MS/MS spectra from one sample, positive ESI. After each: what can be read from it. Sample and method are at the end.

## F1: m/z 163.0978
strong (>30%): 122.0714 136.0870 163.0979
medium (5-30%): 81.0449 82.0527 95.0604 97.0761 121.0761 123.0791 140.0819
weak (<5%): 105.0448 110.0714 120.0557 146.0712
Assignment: Composition C8H11N4+; not identified further. Observed at 11.3 min.
Peak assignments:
- m/z 81.0449 C4H5N2+
- m/z 95.0604 C5H7N2+
- m/z 97.0761 C5H9N2+
- m/z 121.0761 C7H9N2+
- m/z 122.0714 C6H8N3+
- m/z 123.0791 C6H9N3+•
- m/z 136.0870 C7H10N3+
- m/z 146.0712 C8H8N3+
- m/z 163.0979 C8H11N4+ (precursor)

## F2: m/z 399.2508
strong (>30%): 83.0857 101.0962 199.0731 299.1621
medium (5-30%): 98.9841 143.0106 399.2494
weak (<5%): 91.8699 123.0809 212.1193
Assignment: [M+H]+ of Tri(butoxyethyl)phosphate (C18H39O7P); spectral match. O(CCCC)CCOP(=O)(OCCOCCCC)OCCOCCCC. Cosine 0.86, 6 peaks. Observed at 11.4 min.
Peak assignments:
- m/z 83.0857 C6H11+
- m/z 98.9841 H4O4P+
- m/z 101.0962 C6H13O+
- m/z 143.0106 C2H8O5P+
- m/z 199.0731 C6H16O5P+
- m/z 299.1621 C12H28O6P+
- m/z 399.2494 C18H40O7P+ (precursor)

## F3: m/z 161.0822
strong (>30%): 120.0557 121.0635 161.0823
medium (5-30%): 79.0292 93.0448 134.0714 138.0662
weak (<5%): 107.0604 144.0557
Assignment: Composition C8H9N4+; not identified further. Observed at 11.4 min.
Peak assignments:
- m/z 79.0292 C4H3N2+
- m/z 93.0448 C5H5N2+
- m/z 120.0557 C6H6N3+
- m/z 121.0635 C6H7N3+•
- m/z 134.0714 C7H8N3+
- m/z 161.0823 C8H9N4+ (precursor)

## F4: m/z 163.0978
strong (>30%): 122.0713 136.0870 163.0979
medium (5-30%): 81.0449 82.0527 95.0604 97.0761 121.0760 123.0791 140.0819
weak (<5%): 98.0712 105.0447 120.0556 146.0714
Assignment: Composition C8H11N4+; not identified further. Observed at 11.4 min.
Peak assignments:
- m/z 81.0449 C4H5N2+
- m/z 95.0604 C5H7N2+
- m/z 97.0761 C5H9N2+
- m/z 120.0556 C6H6N3+
- m/z 121.0760 C7H9N2+
- m/z 122.0713 C6H8N3+
- m/z 123.0791 C6H9N3+•
- m/z 136.0870 C7H10N3+
- m/z 146.0714 C8H8N3+
- m/z 163.0979 C8H11N4+ (precursor)

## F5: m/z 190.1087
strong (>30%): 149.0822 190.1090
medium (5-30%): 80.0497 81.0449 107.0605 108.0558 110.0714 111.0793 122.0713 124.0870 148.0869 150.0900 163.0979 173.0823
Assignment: Composition C9H12N5+; not identified further. Observed at 11.4 min.
Peak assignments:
- m/z 80.0497 C5H6N+
- m/z 81.0449 C4H5N2+
- m/z 107.0605 C6H7N2+
- m/z 108.0558 C5H6N3+
- m/z 110.0714 C5H8N3+
- m/z 122.0713 C6H8N3+
- m/z 124.0870 C6H10N3+
- m/z 148.0869 C8H10N3+
- m/z 149.0822 C7H9N4+
- m/z 150.0900 C7H10N4+•
- m/z 163.0979 C8H11N4+
- m/z 173.0823 C9H9N4+
- m/z 190.1090 C9H12N5+ (precursor)

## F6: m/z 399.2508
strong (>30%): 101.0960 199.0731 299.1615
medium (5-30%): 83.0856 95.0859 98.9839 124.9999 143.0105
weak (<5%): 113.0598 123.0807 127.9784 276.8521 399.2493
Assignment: Level 3: C18H39O7P | [M+H]+ | Tri(butoxyethyl)phosphate or isomer | CCCCOCCOP(=O)(OCCOCCCC)OCCOCCCC. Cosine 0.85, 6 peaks. Observed at 11.5 min.
Peak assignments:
- m/z 83.0856 C6H11+
- m/z 98.9839 H4O4P+
- m/z 101.0960 C6H13O+
- m/z 124.9999 C2H6O4P+
- m/z 143.0105 C2H8O5P+
- m/z 199.0731 C6H16O5P+
- m/z 299.1615 C12H28O6P+
- m/z 399.2493 C18H40O7P+ (precursor)

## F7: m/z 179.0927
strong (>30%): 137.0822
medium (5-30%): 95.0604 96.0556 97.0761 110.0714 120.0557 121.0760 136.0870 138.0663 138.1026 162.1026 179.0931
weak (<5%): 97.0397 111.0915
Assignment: Composition C8H11N4O+; not identified further. Observed at 11.5 min.
Peak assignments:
- m/z 95.0604 C5H7N2+
- m/z 96.0556 C4H6N3+
- m/z 97.0397 C4H5N2O+
- m/z 97.0761 C5H9N2+
- m/z 110.0714 C5H8N3+
- m/z 111.0915 C6H11N2+
- m/z 120.0557 C6H6N3+
- m/z 121.0760 C7H9N2+
- m/z 136.0870 C7H10N3+
- m/z 137.0822 C6H9N4+
- m/z 138.0663 C6H8N3O+
- m/z 179.0931 C8H11N4O+ (precursor)

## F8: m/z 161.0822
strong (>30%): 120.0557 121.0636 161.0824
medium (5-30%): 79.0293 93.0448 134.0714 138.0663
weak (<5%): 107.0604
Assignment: Composition C8H9N4+; not identified further. Observed at 11.5 min.
Peak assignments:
- m/z 79.0293 C4H3N2+
- m/z 93.0448 C5H5N2+
- m/z 107.0604 C6H7N2+
- m/z 120.0557 C6H6N3+
- m/z 121.0636 C6H7N3+•
- m/z 134.0714 C7H8N3+
- m/z 161.0824 C8H9N4+ (precursor)

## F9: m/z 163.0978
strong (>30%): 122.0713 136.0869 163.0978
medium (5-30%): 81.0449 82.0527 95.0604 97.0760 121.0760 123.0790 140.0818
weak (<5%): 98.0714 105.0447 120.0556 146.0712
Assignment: Composition C8H11N4+; not identified further. Observed at 11.5 min.
Peak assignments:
- m/z 81.0449 C4H5N2+
- m/z 95.0604 C5H7N2+
- m/z 97.0760 C5H9N2+
- m/z 121.0760 C7H9N2+
- m/z 122.0713 C6H8N3+
- m/z 123.0790 C6H9N3+•
- m/z 136.0869 C7H10N3+
- m/z 146.0712 C8H8N3+
- m/z 163.0978 C8H11N4+ (precursor)

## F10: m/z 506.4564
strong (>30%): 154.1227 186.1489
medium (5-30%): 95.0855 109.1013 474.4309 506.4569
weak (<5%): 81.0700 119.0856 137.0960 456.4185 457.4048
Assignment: Composition C32H60NO3+; not identified further. Observed at 11.5 min.
Peak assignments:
- m/z 95.0855 C7H11+
- m/z 109.1013 C8H13+
- m/z 137.0960 C9H13O+
- m/z 154.1227 C9H16NO+
- m/z 186.1489 C10H20NO2+
- m/z 474.4309 C31H56NO2+
- m/z 506.4569 C32H60NO3+ (precursor)

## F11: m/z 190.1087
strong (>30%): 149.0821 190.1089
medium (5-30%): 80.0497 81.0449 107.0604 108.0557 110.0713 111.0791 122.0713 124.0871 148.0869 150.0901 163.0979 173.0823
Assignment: Composition C9H12N5+; not identified further. Observed at 11.6 min.
Peak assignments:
- m/z 80.0497 C5H6N+
- m/z 81.0449 C4H5N2+
- m/z 107.0604 C6H7N2+
- m/z 108.0557 C5H6N3+
- m/z 110.0713 C5H8N3+
- m/z 122.0713 C6H8N3+
- m/z 124.0871 C6H10N3+
- m/z 148.0869 C8H10N3+
- m/z 149.0821 C7H9N4+
- m/z 150.0901 C7H10N4+•
- m/z 163.0979 C8H11N4+
- m/z 173.0823 C9H9N4+
- m/z 190.1089 C9H12N5+ (precursor)

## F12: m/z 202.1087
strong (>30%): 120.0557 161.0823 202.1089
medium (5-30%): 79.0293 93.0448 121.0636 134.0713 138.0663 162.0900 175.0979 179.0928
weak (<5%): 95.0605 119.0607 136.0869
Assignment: Composition C10H12N5+; not identified further. Observed at 11.6 min.
Peak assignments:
- m/z 79.0293 C4H3N2+
- m/z 93.0448 C5H5N2+
- m/z 120.0557 C6H6N3+
- m/z 134.0713 C7H8N3+
- m/z 161.0823 C8H9N4+
- m/z 175.0979 C9H11N4+
- m/z 202.1089 C10H12N5+ (precursor)

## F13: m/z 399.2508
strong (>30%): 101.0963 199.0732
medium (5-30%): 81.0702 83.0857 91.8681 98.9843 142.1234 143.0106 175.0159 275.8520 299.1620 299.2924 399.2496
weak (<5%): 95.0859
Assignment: Formula C18H39O7P, ion [M+H]+. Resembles Tri(butoxyethyl)phosphate (CCCCOCCOP(=O)(OCCOCCCC)OCCOCCCC) but not peak for peak; possibly an isomer. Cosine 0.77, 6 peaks. Observed at 11.6 min.
Peak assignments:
- m/z 83.0857 C6H11+
- m/z 98.9843 H4O4P+
- m/z 101.0963 C6H13O+
- m/z 143.0106 C2H8O5P+
- m/z 199.0732 C6H16O5P+
- m/z 299.1620 C12H28O6P+
- m/z 399.2496 C18H40O7P+ (precursor)

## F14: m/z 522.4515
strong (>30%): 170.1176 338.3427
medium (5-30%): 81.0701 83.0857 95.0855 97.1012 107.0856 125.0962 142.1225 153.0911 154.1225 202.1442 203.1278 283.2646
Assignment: Composition C32H60NO4+; not identified further. Observed at 11.6 min.
Peak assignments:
- m/z 81.0701 C6H9+
- m/z 83.0857 C6H11+
- m/z 95.0855 C7H11+
- m/z 97.1012 C7H13+
- m/z 107.0856 C8H11+
- m/z 125.0962 C8H13O+
- m/z 142.1225 C8H16NO+
- m/z 153.0911 C9H13O2+
- m/z 154.1225 C9H16NO+
- m/z 170.1176 C9H16NO2+
- m/z 202.1442 C10H20NO3+
- m/z 203.1278 C10H19O4+
- m/z 338.3427 C22H44NO+

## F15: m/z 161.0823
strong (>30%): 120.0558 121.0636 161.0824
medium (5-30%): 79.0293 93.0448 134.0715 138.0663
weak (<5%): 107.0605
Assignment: Composition C8H9N4+; not identified further. Observed at 11.6 min.
Peak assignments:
- m/z 79.0293 C4H3N2+
- m/z 93.0448 C5H5N2+
- m/z 107.0605 C6H7N2+
- m/z 120.0558 C6H6N3+
- m/z 121.0636 C6H7N3+•
- m/z 134.0715 C7H8N3+
- m/z 161.0824 C8H9N4+ (precursor)

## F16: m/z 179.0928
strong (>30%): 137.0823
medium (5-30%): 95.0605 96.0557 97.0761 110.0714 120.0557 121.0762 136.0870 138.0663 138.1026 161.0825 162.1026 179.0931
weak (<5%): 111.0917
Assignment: Composition C8H11N4O+; not identified further. Observed at 11.6 min.
Peak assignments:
- m/z 95.0605 C5H7N2+
- m/z 96.0557 C4H6N3+
- m/z 97.0761 C5H9N2+
- m/z 110.0714 C5H8N3+
- m/z 111.0917 C6H11N2+
- m/z 120.0557 C6H6N3+
- m/z 121.0762 C7H9N2+
- m/z 136.0870 C7H10N3+
- m/z 137.0823 C6H9N4+
- m/z 138.0663 C6H8N3O+
- m/z 161.0825 C8H9N4+
- m/z 179.0931 C8H11N4O+ (precursor)

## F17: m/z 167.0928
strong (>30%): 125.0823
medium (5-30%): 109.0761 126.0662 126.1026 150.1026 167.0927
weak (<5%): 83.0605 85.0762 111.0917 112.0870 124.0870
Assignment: C7H11N4O+; most likely C7H10N4O as [M+H]+. No structure assigned. Likely class: Organonitrogen compounds. Observed at 11.7 min.
Peak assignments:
- m/z 109.0761 C6H9N2+
- m/z 124.0870 C6H10N3+
- m/z 125.0823 C5H9N4+
- m/z 126.0662 C5H8N3O+
- m/z 167.0927 C7H11N4O+ (precursor)
Possible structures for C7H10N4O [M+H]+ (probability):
- CC(=O)Nc1nc(C)nc(C)n1 (in silico) (0.06)
- CC(=O)Nc1nnc(C)c(C)n1 (in silico) (0.05)
- N-[6-(methylamino)pyrimidin-4-yl]acetamide, CNc1cc(NC(C)=O)ncn1 (0.04)
- something else (0.85)

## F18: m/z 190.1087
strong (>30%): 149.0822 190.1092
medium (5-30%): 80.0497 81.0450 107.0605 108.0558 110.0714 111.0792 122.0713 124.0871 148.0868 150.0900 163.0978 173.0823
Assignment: Composition C9H12N5+; not identified further. Observed at 11.7 min.
Peak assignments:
- m/z 80.0497 C5H6N+
- m/z 81.0450 C4H5N2+
- m/z 107.0605 C6H7N2+
- m/z 108.0558 C5H6N3+
- m/z 110.0714 C5H8N3+
- m/z 122.0713 C6H8N3+
- m/z 124.0871 C6H10N3+
- m/z 148.0868 C8H10N3+
- m/z 149.0822 C7H9N4+
- m/z 150.0900 C7H10N4+•
- m/z 163.0978 C8H11N4+
- m/z 173.0823 C9H9N4+
- m/z 190.1092 C9H12N5+ (precursor)

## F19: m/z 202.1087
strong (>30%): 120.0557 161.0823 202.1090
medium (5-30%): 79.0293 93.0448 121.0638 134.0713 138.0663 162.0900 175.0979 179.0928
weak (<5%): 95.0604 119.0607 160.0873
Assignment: Composition C10H12N5+; not identified further. Observed at 11.7 min.
Peak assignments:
- m/z 79.0293 C4H3N2+
- m/z 93.0448 C5H5N2+
- m/z 120.0557 C6H6N3+
- m/z 134.0713 C7H8N3+
- m/z 161.0823 C8H9N4+
- m/z 162.0900 C8H10N4+•
- m/z 175.0979 C9H11N4+
- m/z 202.1090 C10H12N5+ (precursor)

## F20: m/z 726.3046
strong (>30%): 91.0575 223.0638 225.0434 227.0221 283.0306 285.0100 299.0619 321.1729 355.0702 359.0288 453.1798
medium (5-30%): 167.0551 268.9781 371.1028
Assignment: Not annotated. Observed at 11.7 min.

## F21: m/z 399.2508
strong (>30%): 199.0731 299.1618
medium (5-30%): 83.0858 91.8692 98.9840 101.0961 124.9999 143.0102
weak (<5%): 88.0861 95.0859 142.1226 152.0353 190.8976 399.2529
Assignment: Formula C18H39O7P, ion [M+H]+. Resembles Tri(butoxyethyl)phosphate (CCCCOCCOP(=O)(OCCOCCCC)OCCOCCCC) but not peak for peak; possibly an isomer. (Organic acids and derivatives / Organic phosphoric acids and derivatives). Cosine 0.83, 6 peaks. Observed at 11.7 min.
Peak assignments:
- m/z 83.0858 C6H11+
- m/z 98.9840 H4O4P+
- m/z 101.0961 C6H13O+
- m/z 124.9999 C2H6O4P+
- m/z 143.0102 C2H8O5P+
- m/z 199.0731 C6H16O5P+
- m/z 299.1618 C12H28O6P+
- m/z 399.2529 C18H40O7P+ (precursor)

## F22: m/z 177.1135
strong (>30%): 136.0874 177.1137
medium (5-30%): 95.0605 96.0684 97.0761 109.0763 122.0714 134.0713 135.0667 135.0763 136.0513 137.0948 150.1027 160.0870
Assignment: Composition C9H13N4+; not identified further. Observed at 11.7 min.
Peak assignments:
- m/z 95.0605 C5H7N2+
- m/z 97.0761 C5H9N2+
- m/z 109.0763 C6H9N2+
- m/z 122.0714 C6H8N3+
- m/z 134.0713 C7H8N3+
- m/z 135.0667 C6H7N4+
- m/z 136.0874 C7H10N3+
- m/z 137.0948 C7H11N3+•
- m/z 150.1027 C8H12N3+
- m/z 160.0870 C9H10N3+
- m/z 177.1137 C9H13N4+ (precursor)

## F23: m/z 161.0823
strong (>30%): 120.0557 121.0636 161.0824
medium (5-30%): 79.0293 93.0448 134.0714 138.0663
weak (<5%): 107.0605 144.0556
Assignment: Composition C8H9N4+; not identified further. Observed at 11.7 min.
Peak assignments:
- m/z 79.0293 C4H3N2+
- m/z 93.0448 C5H5N2+
- m/z 120.0557 C6H6N3+
- m/z 121.0636 C6H7N3+•
- m/z 134.0714 C7H8N3+
- m/z 161.0824 C8H9N4+ (precursor)

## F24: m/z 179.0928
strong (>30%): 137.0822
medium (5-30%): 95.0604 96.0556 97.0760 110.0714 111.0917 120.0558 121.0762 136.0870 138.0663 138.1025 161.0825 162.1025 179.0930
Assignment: Composition C8H11N4O+; not identified further. Observed at 11.7 min.
Peak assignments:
- m/z 95.0604 C5H7N2+
- m/z 96.0556 C4H6N3+
- m/z 97.0760 C5H9N2+
- m/z 110.0714 C5H8N3+
- m/z 111.0917 C6H11N2+
- m/z 120.0558 C6H6N3+
- m/z 121.0762 C7H9N2+
- m/z 136.0870 C7H10N3+
- m/z 137.0822 C6H9N4+
- m/z 138.0663 C6H8N3O+
- m/z 161.0825 C8H9N4+
- m/z 179.0930 C8H11N4O+ (precursor)

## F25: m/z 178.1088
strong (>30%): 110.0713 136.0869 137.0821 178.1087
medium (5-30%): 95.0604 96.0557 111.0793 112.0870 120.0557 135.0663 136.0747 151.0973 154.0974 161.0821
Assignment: Composition C8H12N5+; not identified further. Observed at 11.7 min.
Peak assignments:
- m/z 95.0604 C5H7N2+
- m/z 96.0557 C4H6N3+
- m/z 110.0713 C5H8N3+
- m/z 112.0870 C5H10N3+
- m/z 120.0557 C6H6N3+
- m/z 135.0663 C6H7N4+
- m/z 136.0747 C6H8N4+•
- m/z 136.0869 C7H10N3+
- m/z 137.0821 C6H9N4+
- m/z 151.0973 C7H11N4+
- m/z 161.0821 C8H9N4+
- m/z 178.1087 C8H12N5+ (precursor)

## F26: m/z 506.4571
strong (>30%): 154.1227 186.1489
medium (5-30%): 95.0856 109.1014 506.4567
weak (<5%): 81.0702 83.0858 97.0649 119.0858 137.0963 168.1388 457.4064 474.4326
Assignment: Composition C32H60NO3+; not identified further. Observed at 11.7 min.
Peak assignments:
- m/z 95.0856 C7H11+
- m/z 109.1014 C8H13+
- m/z 154.1227 C9H16NO+
- m/z 186.1489 C10H20NO2+
- m/z 474.4326 C31H56NO2+
- m/z 506.4567 C32H60NO3+ (precursor)

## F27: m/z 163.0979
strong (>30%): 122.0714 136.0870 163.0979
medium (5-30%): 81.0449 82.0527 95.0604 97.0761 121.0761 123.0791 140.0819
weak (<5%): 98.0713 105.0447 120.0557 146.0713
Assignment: Composition C8H11N4+; not identified further. Observed at 11.7 min.
Peak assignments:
- m/z 81.0449 C4H5N2+
- m/z 95.0604 C5H7N2+
- m/z 97.0761 C5H9N2+
- m/z 121.0761 C7H9N2+
- m/z 122.0714 C6H8N3+
- m/z 123.0791 C6H9N3+•
- m/z 136.0870 C7H10N3+
- m/z 163.0979 C8H11N4+ (precursor)

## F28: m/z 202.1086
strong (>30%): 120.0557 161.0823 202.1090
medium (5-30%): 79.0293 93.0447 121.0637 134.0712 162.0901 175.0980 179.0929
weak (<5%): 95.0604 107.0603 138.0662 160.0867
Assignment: Composition C10H12N5+; not identified further. Observed at 11.8 min.
Peak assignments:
- m/z 79.0293 C4H3N2+
- m/z 93.0447 C5H5N2+
- m/z 120.0557 C6H6N3+
- m/z 134.0712 C7H8N3+
- m/z 161.0823 C8H9N4+
- m/z 162.0901 C8H10N4+•
- m/z 175.0980 C9H11N4+
- m/z 202.1090 C10H12N5+ (precursor)

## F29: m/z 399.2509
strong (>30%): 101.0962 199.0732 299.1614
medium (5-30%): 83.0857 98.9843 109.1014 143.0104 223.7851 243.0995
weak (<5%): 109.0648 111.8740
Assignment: Tri(butoxyethyl)phosphate, C18H39O7P, [M+H]+, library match (level 2). SMILES CCCCOCCOP(=O)(OCCOCCCC)OCCOCCCC. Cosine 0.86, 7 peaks. Observed at 11.8 min.
Peak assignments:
- m/z 83.0857 C6H11+
- m/z 98.9843 H4O4P+
- m/z 101.0962 C6H13O+
- m/z 143.0104 C2H8O5P+
- m/z 199.0732 C6H16O5P+
- m/z 243.0995 C8H20O6P+
- m/z 299.1614 C12H28O6P+

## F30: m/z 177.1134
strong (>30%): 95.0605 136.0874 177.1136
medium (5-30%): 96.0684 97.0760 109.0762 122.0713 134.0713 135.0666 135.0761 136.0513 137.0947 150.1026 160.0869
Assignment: Composition C9H13N4+; not identified further. Observed at 11.8 min.
Peak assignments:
- m/z 95.0605 C5H7N2+
- m/z 97.0760 C5H9N2+
- m/z 109.0762 C6H9N2+
- m/z 122.0713 C6H8N3+
- m/z 134.0713 C7H8N3+
- m/z 135.0666 C6H7N4+
- m/z 136.0874 C7H10N3+
- m/z 137.0947 C7H11N3+•
- m/z 150.1026 C8H12N3+
- m/z 160.0869 C9H10N3+
- m/z 177.1136 C9H13N4+ (precursor)

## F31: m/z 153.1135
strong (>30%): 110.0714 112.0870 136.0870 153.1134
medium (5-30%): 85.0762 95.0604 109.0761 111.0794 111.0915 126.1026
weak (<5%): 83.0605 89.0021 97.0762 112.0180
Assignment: Composition C7H13N4+; not identified further. Observed at 11.8 min.
Peak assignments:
- m/z 85.0762 C4H9N2+
- m/z 95.0604 C5H7N2+
- m/z 109.0761 C6H9N2+
- m/z 110.0714 C5H8N3+
- m/z 111.0915 C6H11N2+
- m/z 112.0870 C5H10N3+
- m/z 126.1026 C6H12N3+
- m/z 136.0870 C7H10N3+
- m/z 153.1134 C7H13N4+ (precursor)

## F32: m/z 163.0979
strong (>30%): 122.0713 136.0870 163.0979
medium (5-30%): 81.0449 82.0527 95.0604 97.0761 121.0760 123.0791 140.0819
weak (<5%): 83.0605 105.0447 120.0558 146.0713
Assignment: Composition C8H11N4+; not identified further. Observed at 11.8 min.
Peak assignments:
- m/z 81.0449 C4H5N2+
- m/z 95.0604 C5H7N2+
- m/z 97.0761 C5H9N2+
- m/z 121.0760 C7H9N2+
- m/z 122.0713 C6H8N3+
- m/z 123.0791 C6H9N3+•
- m/z 136.0870 C7H10N3+
- m/z 146.0713 C8H8N3+
- m/z 163.0979 C8H11N4+ (precursor)

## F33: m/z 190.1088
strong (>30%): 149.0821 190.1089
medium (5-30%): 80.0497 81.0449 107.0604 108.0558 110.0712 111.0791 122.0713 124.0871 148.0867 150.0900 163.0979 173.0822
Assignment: Composition C9H12N5+; not identified further. Observed at 11.9 min.
Peak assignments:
- m/z 80.0497 C5H6N+
- m/z 81.0449 C4H5N2+
- m/z 107.0604 C6H7N2+
- m/z 108.0558 C5H6N3+
- m/z 110.0712 C5H8N3+
- m/z 122.0713 C6H8N3+
- m/z 124.0871 C6H10N3+
- m/z 148.0867 C8H10N3+
- m/z 149.0821 C7H9N4+
- m/z 150.0900 C7H10N4+•
- m/z 163.0979 C8H11N4+
- m/z 173.0822 C9H9N4+
- m/z 190.1089 C9H12N5+ (precursor)

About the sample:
MS platform: Q Exactive
Study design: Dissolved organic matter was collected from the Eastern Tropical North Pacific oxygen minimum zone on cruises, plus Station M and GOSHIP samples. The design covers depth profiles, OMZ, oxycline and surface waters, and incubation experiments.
Run type: blank
Method: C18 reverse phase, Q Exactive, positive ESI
Title: Lab ETNP 2017 and 2018
MassIVE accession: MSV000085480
